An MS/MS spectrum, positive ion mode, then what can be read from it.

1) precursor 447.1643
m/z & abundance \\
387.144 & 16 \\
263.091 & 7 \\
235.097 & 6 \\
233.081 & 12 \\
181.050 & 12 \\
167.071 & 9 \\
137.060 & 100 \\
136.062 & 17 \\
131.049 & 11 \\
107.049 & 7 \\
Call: C23H27O9+; most likely C23H26O9 as [M+H]+. No structure assigned. Confidence 0.95. Elutes at 160 s.
Peak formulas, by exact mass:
  387.144 = C21H23O7+
  263.091 = C14H15O5+
  235.097 = C13H15O4+
  233.081 = C13H13O4+
  181.050 = C9H9O4+
  167.071 = C9H11O3+
  137.060 = C8H9O2+
  131.049 = C9H7O+
  107.049 = C7H7O+
Ranked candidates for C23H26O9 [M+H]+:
  COc1cc(C2OCC3(OC(C)=O)C(c4cc(OC)c(O)c(OC)c4)OCC23)ccc1O (in silico) (12%)
  COc1cc(C(OC(C)=O)C2COC(=O)C2Cc2cc(OC)c(O)c(OC)c2)ccc1O (in silico) (5%)
  COc1cc(C2OCC3C(c4cc(OC)c(O)c(OC)c4)OCC23OC(C)=O)ccc1O (in silico) (4%)
  something else (79%)

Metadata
Source given for the study: environmental samples
Acquired on: Q Exactive
Preparation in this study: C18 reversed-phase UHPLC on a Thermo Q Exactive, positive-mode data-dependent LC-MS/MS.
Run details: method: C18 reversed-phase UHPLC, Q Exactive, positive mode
Title: EMP 500 Metabolomics
MassIVE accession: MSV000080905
